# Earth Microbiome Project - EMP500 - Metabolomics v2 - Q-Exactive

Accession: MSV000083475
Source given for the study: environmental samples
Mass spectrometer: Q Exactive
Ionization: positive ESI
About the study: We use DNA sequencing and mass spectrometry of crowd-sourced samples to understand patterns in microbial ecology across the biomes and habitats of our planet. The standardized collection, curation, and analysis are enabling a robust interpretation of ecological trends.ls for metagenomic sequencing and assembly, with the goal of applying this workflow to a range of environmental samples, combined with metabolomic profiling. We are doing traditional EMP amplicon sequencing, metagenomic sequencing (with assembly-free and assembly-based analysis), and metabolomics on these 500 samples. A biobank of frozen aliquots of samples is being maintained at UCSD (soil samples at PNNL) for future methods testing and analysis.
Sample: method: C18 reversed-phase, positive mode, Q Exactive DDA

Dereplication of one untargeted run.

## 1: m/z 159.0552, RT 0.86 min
55.935, 1 / 92.049, 1 / 99.044, 1 / 104.049, 19 "C7H6N+ loss of C2HNO" / 128.950, 1 / 130.065, 1 / 131.060, 53 "C8H7N2+ loss of CO" / 132.044, 2 / 132.064, 1 / 132.081, 2 / 142.065, 1 / 146.047, 2 / 146.961, 1 / 149.071, 1 / 159.055, 100 "precursor"
-> Ion formula C9H7N2O+; adduct and structure open. Estimated probability 1.00.

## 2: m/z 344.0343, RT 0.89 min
60.056, 13 / 68.050, 27 "C4H6N+" / 70.065, 5 "C4H8N+" / 96.055, 8 "C4H6N3+" / 110.071, 48 "C5H8N3+" / 126.066, 54 "C5H8N3O+" / 138.066, 100 "C6H8N3O+" / 155.092, 16 "C6H11N4O+" / 171.939, 9 "C5H3BrNO+" / 173.103, 9 "C6H13N4O2+" / 176.082, 5 "C9H10N3O+" / 185.092, 4 / 212.965, 4 / 222.087, 6 "C10H12N3O3+" / 238.981, 39 "C9H8BrN2O+" / 246.099, 13 "C11H12N5O2+ loss of H3BrO" / 255.988, 4 / 265.992, 8 "C10H9BrN3O+ loss of CH6N2O2" / 266.976, 6 "C10H8BrN2O2+ loss of CH7N3O" / 283.018, 5 "C10H12BrN4O+ loss of CH3NO2" / 284.002, 9 "C10H11BrN3O2+ loss of CH4N2O" / 299.133, 13 / 308.015, 4 / 309.983, 3 / 326.026, 16 / 327.009, 19 "C11H12BrN4O3+ loss of NH3" / 327.128, 5 / 344.036, 50 "precursor"
-> Ion C11H15BrN5O3+, likely [M+H]+ of C11H14BrN5O3; structure open. Class: Carboxylic acids and derivatives. Estimated probability 0.96.

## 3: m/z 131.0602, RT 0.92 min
50.039, 1 / 57.070, 1 / 58.074, 1 / 71.930, 6 / 72.937, 2 / 74.097, 2 / 75.100, 1 / 77.039, 1 / 89.940, 5 / 90.947, 1 / 95.049, 1 / 96.044, 1 / 103.054, 1 / 104.049, 42 "C7H6N+ loss of HCN" / 105.044, 1 / 107.950, 8 / 125.961, 11 / 131.060, 100 "precursor"
-> Ion C8H7N2+, likely [M+H]+ of C8H6N2; structure open. Estimated probability 0.97.
Possible structures for C8H6N2 [M+H]+ (probability): Quinazoline, c1ccc2ncncc2c1 30%; Quinoxaline, c1ccc2nccnc2c1 20%; 1,8-Naphthyridine, c1cnc2ncccc2c1 10%; 2,6-naphthyridine, c1cc2cnccc2cn1 4%; other 36%

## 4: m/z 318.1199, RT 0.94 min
55.018, 2 "C3H3O+" / 133.076, 2 "C8H9N2+" / 147.055, 2 "C8H7N2O+" / 149.071, 2 "C8H9N2O+" / 159.055, 6 "C9H7N2O+" / 161.070, 4 "C9H9N2O+" / 165.066, 3 "C8H9N2O2+" / 175.050, 2 "C9H7N2O2+" / 176.082, 11 "C9H10N3O+" / 186.066, 2 "C10H8N3O+" / 187.050, 26 "C10H7N2O2+" / 193.060, 15 "C9H9N2O3+" / 203.092, 4 "C10H11N4O+" / 204.077, 5 "C10H10N3O2+" / 215.093, 7 "C11H11N4O+" / 217.072, 12 "C10H9N4O2+" / 229.072, 17 "C11H9N4O2+ loss of C3H7NO2" / 241.072, 6 "C12H9N4O2+ loss of C2H7NO2" / 246.099, 6 "C11H12N5O2+ loss of C3H4O2" / 257.103, 2 "C13H13N4O2+ loss of CH3NO2" / 258.098, 9 "C12H12N5O2+ loss of C2H4O2" / 271.082, 7 "C13H11N4O3+ loss of CH5NO" / 275.113, 9 "C13H15N4O3+ loss of HNCO" / 283.083, 4 "C14H11N4O3+ loss of H2O + NH3" / 289.093, 27 "C13H13N4O4+ loss of CH3N" / 300.108, 5 / 301.093, 11 "C14H13N4O4+ loss of NH3" / 318.119, 100 "precursor"
-> Ion C14H16N5O4+, likely [M+H]+ of C14H15N5O4; structure open. Estimated probability 0.72.

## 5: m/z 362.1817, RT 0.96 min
60.056, 3 / 84.056, 2 / 84.081, 100 "C5H10N+" / 100.050, 4 / 109.076, 2 / 122.071, 7 "C6H8N3+" / 126.102, 47 "C6H12N3+" / 136.050, 1 / 144.113, 2 / 145.076, 4 / 153.077, 2 / 154.061, 4 "C6H8N3O2+" / 158.060, 6 "C10H8NO+" / 181.108, 2 / 189.087, 7 "C7H13N2O4+" / 189.134, 3 / 199.113, 4 / 210.087, 4 / 215.093, 1 / 227.114, 13 "C9H15N4O3+" / 235.156, 2 / 245.124, 4 / 246.099, 3 / 299.150, 3 / 327.145, 2 / 330.120, 1 / 344.171, 16 "C17H22N5O3+ loss of H2O" / 362.183, 22 "precursor"
-> Ion C17H24N5O4+, likely [M+H]+ of C17H23N5O4; structure open. Estimated probability 0.83.

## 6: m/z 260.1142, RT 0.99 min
72.081, 11 "C4H10N+" / 132.080, 5 "C9H10N+" / 145.076, 2 "C9H9N2+" / 147.091, 7 "C9H11N2+" / 158.060, 4 "C10H8NO+" / 161.071, 5 "C9H9N2O+ loss of C3H5N3O" / 171.939, 5 / 172.087, 11 "C10H10N3+ loss of C2H4N2O2" / 173.071, 12 "C10H9N2O+ loss of C2H5N3O" / 174.103, 5 "C10H12N3+ loss of C2H2N2O2" / 175.086, 4 "C10H11N2O+ loss of C2H3N3O" / 179.081, 12 "C9H11N2O2+ loss of C3H3N3" / 189.066, 17 "C10H9N2O2+ loss of C2H5N3" / 189.113, 3 "C10H13N4+ loss of C2HNO2" / 190.097, 15 "C10H12N3O+ loss of C2H2N2O" / 200.082, 14 "C11H10N3O+ loss of CH4N2O" / 201.066, 53 "C11H9N2O2+ loss of CH5N3" / 201.113, 4 "C11H13N4+ loss of CHNO2" / 207.076, 25 / 215.092, 4 "C11H11N4O+ loss of CH3NO" / 217.108, 48 "C11H13N4O+ loss of HNCO" / 218.092, 3 "C11H12N3O2+ loss of CH2N2" / 231.088, 52 "C11H11N4O2+ loss of CH3N" / 231.135, 5 / 243.013, 8 / 243.087, 43 "C12H11N4O2+ loss of NH3" / 243.133, 4 / 260.114, 100 "precursor"
-> Ion C12H14N5O2+, likely [M+H]+ of C12H13N5O2; structure open. Estimated probability 0.95.
Possible structures for C12H13N5O2 [M+H]+ (probability): Cc1cc2c([nH]1)C(=O)NCCC2=C1N=C(N)NC1=O 44%; other 56%

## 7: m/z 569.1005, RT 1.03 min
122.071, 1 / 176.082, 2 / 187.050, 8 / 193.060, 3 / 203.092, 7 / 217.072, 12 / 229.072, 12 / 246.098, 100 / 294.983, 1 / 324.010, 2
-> No confident match or formula.

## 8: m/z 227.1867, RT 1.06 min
55.055, 3 "C4H7+" / 69.070, 2 / 73.040, 11 "C2H5N2O+" / 83.049, 65 "C5H7O+" / 84.081, 1 / 86.096, 24 "C5H12N+" / 91.042, 1 / 100.050, 2 / 103.123, 2 / 111.092, 5 "C6H11N2+" / 112.076, 4 "C6H10NO+" / 118.052, 3 / 119.037, 2 / 122.071, 2 / 128.118, 21 "C6H14N3+ loss of C5H9NO" / 129.102, 67 "C6H13N2O+ loss of C5H10N2" / 145.145, 3 "C6H17N4+ loss of C5H6O" / 146.047, 4 / 167.154, 3 / 168.138, 6 "C10H18NO+ loss of CH5N3" / 171.958, 2 / 185.165, 8 "C10H21N2O+ loss of CH2N2" / 193.133, 1 / 197.954, 1 / 198.969, 2 / 199.953, 14 / 210.160, 13 "C11H20N3O+ loss of NH3" / 227.187, 100 "precursor"
-> Ion C11H23N4O+, likely [M+H]+ of C11H22N4O; structure open. Estimated probability 0.98.
Possible structures for C11H22N4O [M+H]+ (probability): CC(C)=CC(=O)NCCCCCNC(=N)N (in silico) 15%; other 85%

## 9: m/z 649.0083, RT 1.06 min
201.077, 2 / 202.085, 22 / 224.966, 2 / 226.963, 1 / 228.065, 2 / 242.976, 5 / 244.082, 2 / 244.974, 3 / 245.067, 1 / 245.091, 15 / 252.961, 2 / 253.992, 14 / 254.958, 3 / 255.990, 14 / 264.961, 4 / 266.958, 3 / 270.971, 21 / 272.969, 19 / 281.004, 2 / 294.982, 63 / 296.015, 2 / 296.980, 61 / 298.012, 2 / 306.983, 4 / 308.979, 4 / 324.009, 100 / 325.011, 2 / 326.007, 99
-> Unknown.

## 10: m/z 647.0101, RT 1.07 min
201.076, 1 / 202.085, 11 "C10H10N4O+•" / 224.965, 1 / 242.976, 4 / 244.083, 1 / 245.091, 9 / 252.961, 2 / 253.992, 11 "C9H9BrN3O+" / 264.960, 4 / 270.971, 16 "C9H8BrN2O3+" / 281.004, 2 / 294.982, 50 "C10H8BrN4O2+" / 296.015, 2 / 306.982, 5 "C11H8BrN4O2+" / 324.009, 100 "C11H11BrN5O2+"
-> Ion formula C22H21Br2N10O4+; adduct and structure open. Class: Pyrroloazepines. Estimated probability 0.98.

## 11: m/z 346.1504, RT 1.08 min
60.056, 7 / 68.050, 5 "C4H6N+" / 70.065, 5 "C4H8N+" / 72.081, 3 / 86.096, 7 "C5H12N+" / 94.029, 6 "C5H4NO+" / 110.071, 3 / 136.087, 4 / 137.091, 3 / 138.066, 13 "C6H8N3O+" / 155.093, 7 "C6H11N4O+" / 156.077, 6 "C6H10N3O2+" / 173.103, 20 "C6H13N4O2+" / 173.937, 3 / 187.050, 3 / 199.082, 4 / 218.092, 100 "C11H12N3O2+" / 235.119, 83 "C11H15N4O2+" / 246.099, 3 / 261.098, 42 "C12H13N4O3+ loss of C4H7NO" / 267.089, 3 / 279.087, 11 "C15H11N4O2+ loss of CH9NO2" / 297.098, 3 / 311.114, 11 "C16H15N4O3+ loss of H2O + NH3" / 314.125, 11 "C15H16N5O3+ loss of CH4O" / 328.021, 8 / 328.140, 84 "C16H18N5O3+ loss of H2O" / 346.150, 28 "precursor"
-> Ion formula C16H20N5O4+; adduct and structure open. Estimated probability 0.99.

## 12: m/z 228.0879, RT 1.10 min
58.066, 12 / 83.049, 4 "C5H7O+" / 86.097, 5 / 122.071, 3 / 129.102, 3 / 130.052, 20 "C8H6N2+•" / 143.060, 17 "C9H7N2+ loss of C2H3N3O" / 146.092, 6 / 158.047, 27 "C9H6N2O+•" / 158.070, 9 "C9H8N3+ loss of C2H2N2O" / 169.040, 7 / 173.058, 10 "C9H7N3O+•" / 173.082, 3 "C9H9N4+ loss of C2HNO" / 176.058, 3 / 179.056, 6 / 183.066, 5 "C10H7N4+ loss of CH3NO" / 185.082, 32 "C10H9N4+ loss of HNCO" / 186.040, 2 / 186.066, 55 "C10H8N3O+ loss of CH2N2" / 199.061, 5 "C10H7N4O+ loss of CH3N" / 200.069, 23 "C10H8N4O+•" / 200.092, 5 "C10H10N5+ loss of CO" / 200.956, 3 / 201.053, 6 / 201.077, 13 "C10H9N4O+ loss of HCN" / 204.053, 9 / 211.061, 8 "C11H7N4O+ loss of NH3" / 228.088, 100 "precursor"
-> Ion formula C11H10N5O+; adduct and structure open. Estimated probability 0.93.

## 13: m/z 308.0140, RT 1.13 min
60.055, 5 / 86.035, 3 / 120.055, 3 / 137.082, 12 "C6H9N4+" / 147.054, 2 / 175.050, 2 / 177.065, 4 / 185.082, 9 "C10H9N4+" / 186.065, 24 "C10H8N3O+" / 186.089, 8 / 187.074, 4 / 200.068, 12 "C10H8N4O+•" / 200.092, 3 / 201.077, 12 "C10H9N4O+" / 211.061, 2 / 212.069, 6 / 228.088, 47 "C11H10N5O+ loss of HBr" / 229.096, 52 "C11H11N5O+•" / 237.970, 3 / 248.965, 4 / 264.962, 2 / 265.008, 7 "C10H10BrN4+ loss of HNCO" / 265.964, 9 / 265.992, 4 "C10H9BrN3O+ loss of CH2N2" / 278.987, 100 "C10H8BrN4O+ loss of CH3N" / 290.987, 10 "C11H8BrN4O+ loss of NH3" / 296.998, 2 / 308.014, 81 "precursor"
-> Ion C11H11BrN5O+, likely [M+H]+ of C11H10BrN5O; structure open. Estimated probability 0.98.
Possible structures for C11H10BrN5O [M+H]+ (probability): 2-debromostevensine, N=c1[nH]cc(C2=CCNC(=O)c3[nH]cc(Br)c32)[nH]1 11%; O=C1CN=c2c(Br)c(NC3=NCCN3)ccc2=N1 4%; other 85%

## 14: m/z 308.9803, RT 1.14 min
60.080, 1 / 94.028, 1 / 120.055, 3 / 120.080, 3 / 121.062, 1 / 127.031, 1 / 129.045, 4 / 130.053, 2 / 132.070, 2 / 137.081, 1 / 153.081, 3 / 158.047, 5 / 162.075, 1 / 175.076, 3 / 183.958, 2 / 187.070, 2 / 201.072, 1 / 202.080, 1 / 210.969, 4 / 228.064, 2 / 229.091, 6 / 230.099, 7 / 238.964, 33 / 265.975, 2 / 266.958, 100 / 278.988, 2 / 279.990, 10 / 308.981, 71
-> No confident match or formula.

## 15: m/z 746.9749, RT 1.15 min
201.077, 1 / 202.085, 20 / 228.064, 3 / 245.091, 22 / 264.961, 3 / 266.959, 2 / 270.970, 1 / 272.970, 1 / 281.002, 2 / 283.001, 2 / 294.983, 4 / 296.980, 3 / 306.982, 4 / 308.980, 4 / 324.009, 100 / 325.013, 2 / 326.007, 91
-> Unassigned.

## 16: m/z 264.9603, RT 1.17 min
72.081, 2 / 80.049, 1 / 84.081, 5 / 94.029, 1 / 103.041, 1 / 116.071, 1 / 120.080, 1 / 122.071, 3 / 123.075, 2 / 129.045, 20 "C8H5N2+" / 130.053, 9 "C8H6N2+•" / 158.047, 17 "C9H6N2O+•" / 176.058, 5 / 181.960, 16 "C7H5BrN+ loss of C3HNO2" / 186.042, 1 / 202.123, 2 / 208.971, 20 "C8H6BrN2+ loss of C2O2" / 209.954, 1 / 236.966, 80 "C9H6BrN2O+ loss of CO" / 264.961, 100 "precursor"
-> Precursor ion composition C10H6BrN2O2+; no structure assigned.

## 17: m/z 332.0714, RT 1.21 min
56.050, 1 / 60.056, 3 / 67.054, 2 / 84.081, 79 "C5H10N+" / 101.107, 71 "C5H13N2+" / 102.091, 2 / 110.060, 2 / 119.118, 1 / 126.102, 4 "C6H12N3+" / 127.086, 59 "C6H11N2O+" / 143.129, 5 "C6H15N4+" / 144.113, 25 "C6H14N3O+" / 145.959, 2 / 157.960, 11 "C5H5BrN+" / 161.140, 17 "C6H17N4O+" / 170.092, 2 / 171.939, 30 "C5H3BrNO+" / 187.119, 5 "C7H15N4O2+" / 200.966, 20 "C6H6BrN2O+" / 228.997, 3 / 255.013, 23 "C10H12BrN2O+ loss of CH7N3O" / 272.039, 2 / 290.050, 2 / 298.018, 13 / 314.061, 1 / 315.045, 2 / 332.072, 100 "precursor"
-> Ion C11H19BrN5O2+, likely [M+H]+ of C11H18BrN5O2; structure open. Class: Carboxylic acids and derivatives. Estimated probability 0.95.

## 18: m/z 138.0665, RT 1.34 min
55.018, 4 "C3H3O+ loss of C3H5N3" / 68.050, 19 "C4H6N+ loss of C2H2N2O" / 69.045, 1 "C3H5N2+ loss of C3H3NO" / 69.053, 1 / 83.061, 3 "C4H7N2+ loss of C2HNO" / 84.056, 25 "C3H6N3+ loss of C3H2O" / 85.053, 1 / 85.059, 3 / 93.045, 2 "C5H5N2+ loss of CH3NO" / 95.060, 4 "C5H7N2+ loss of HNCO" / 96.044, 13 "C5H6NO+ loss of CH2N2" / 96.056, 2 "C4H6N3+ loss of C2H2O" / 96.064, 10 / 97.028, 1 / 97.053, 1 / 97.059, 3 / 97.064, 1 / 98.067, 2 / 108.056, 1 / 109.059, 2 / 110.071, 37 "C5H8N3+ loss of CO" / 111.075, 2 / 114.055, 2 / 120.056, 2 "C6H6N3+ loss of H2O" / 121.052, 1 / 121.059, 8 / 128.046, 3 / 138.066, 100 "precursor"
-> Ion formula C6H8N3O+; adduct and structure open. Estimated probability 1.00.

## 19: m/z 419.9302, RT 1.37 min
51.054, 3 / 55.941, 3 / 60.056, 100 / 70.065, 4 / 110.071, 4 / 135.965, 3 / 136.050, 4 "C6H6N3O+" / 154.061, 16 "C6H8N3O2+" / 171.087, 5 "C6H11N4O2+" / 188.092, 4 "C9H10N5+" / 278.103, 13 / 316.892, 5 "C9H7Br2N2O+" / 323.002, 4 / 332.885, 5 / 341.012, 7 / 342.882, 6 "C9H5Br2N4O+ loss of C2H7NO2" / 358.898, 6 / 359.898, 5 "C10H8Br2N3O2+ loss of CH4N2O" / 360.882, 14 "C10H7Br2N2O3+ loss of CH5N3" / 384.893, 10 "C11H7Br2N4O2+ loss of H2O + NH3" / 401.918, 5 / 402.904, 10 "C11H9Br2N4O3+ loss of NH3" / 419.931, 11 "precursor"
-> Ion C11H12Br2N5O3+, likely [M+H]+ of C11H11Br2N5O3; structure open. Estimated probability 0.94.
Possible structures for C11H11Br2N5O3 [M+H]+ (probability): NC1=NC2n3c(cc(Br)c3Br)C(=O)N3CC(O)C(O)C23N1 15%; NC1=NC2c3c([nH]c(Br)c3Br)C(=O)N3CC(O)C(O)C23N1 12%; NC1=NC2(O)CC(O)CN3C(=O)c4cc(Br)c(Br)n4C32N1 (in silico) 5%; N=C1NC23CC(O)CN2C(=O)c2cc(Br)c(Br)n2C3(O)N1 (in silico) 4%; NC1=NC2(O)C(O)CCN3C(=O)c4cc(Br)c(Br)n4C32N1 (in silico) 3%; other 61%

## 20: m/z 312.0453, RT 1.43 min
68.050, 2 / 80.050, 14 "C5H6N+" / 96.056, 3 / 110.071, 10 "C5H8N3+" / 122.071, 100 "C6H8N3+" / 124.087, 14 "C6H10N3+" / 139.098, 5 "C6H11N4+" / 141.113, 12 "C6H13N4+" / 167.093, 6 "C7H11N4O+" / 173.937, 2 / 252.979, 2 / 312.044, 7 "precursor"
-> Ion C11H15BrN5O+, likely [M+H]+ of C11H14BrN5O; structure open. Class: Carboxylic acids and derivatives. Estimated probability 0.98.

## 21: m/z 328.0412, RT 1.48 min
68.050, 2 / 70.065, 14 "C4H8N+" / 80.050, 2 / 97.076, 21 "C5H9N2+" / 110.071, 3 / 112.087, 8 "C5H10N3+" / 113.071, 6 "C5H9N2O+" / 115.087, 9 "C5H11N2O+" / 122.071, 9 "C6H8N3+" / 126.066, 2 / 138.066, 33 "C6H8N3O+" / 139.098, 19 "C6H11N4+" / 140.082, 71 "C6H10N3O+" / 155.093, 15 "C6H11N4O+" / 155.129, 2 / 157.108, 100 "C6H13N4O+" / 171.939, 4 "C5H3BrNO+" / 183.087, 56 "C7H11N4O2+" / 202.086, 4 / 203.087, 4 / 204.091, 12 / 247.096, 11 / 268.964, 5 / 274.974, 3 / 298.985, 6 / 310.030, 2 / 310.985, 4 / 328.041, 25 "precursor"
-> Ion C11H15BrN5O2+, likely [M+H]+ of C11H14BrN5O2; structure open. Estimated probability 0.91.
Possible structures for C11H14BrN5O2 [M+H]+ (probability): NC1=NC(CCCNC(=O)c2cc(Br)c[nH]2)C(=O)N1 (in silico) 17%; other 83%

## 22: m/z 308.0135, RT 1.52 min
68.050, 1 / 93.045, 1 / 94.029, 1 / 95.060, 6 "C5H7N2+" / 120.056, 2 "C6H6N3+" / 121.040, 1 / 137.082, 20 "C6H9N4+" / 171.939, 6 "C5H3BrNO+" / 173.069, 1 / 173.082, 1 / 186.066, 4 "C10H8N3O+" / 187.074, 11 "C10H9N3O+•" / 200.094, 1 / 201.064, 7 "C9H7N5O+•" / 212.069, 3 / 228.088, 6 "C11H10N5O+ loss of HBr" / 229.096, 43 "C11H11N5O+•" / 248.966, 1 / 265.992, 53 "C10H9BrN3O+ loss of CH2N2" / 267.000, 4 / 278.987, 3 "C10H8BrN4O+ loss of CH3N" / 279.982, 1 / 290.987, 16 "C11H8BrN4O+ loss of NH3" / 308.014, 100 "precursor"
-> Ion C11H11BrN5O+, likely [M+H]+ of C11H10BrN5O; structure open. Estimated probability 0.94.
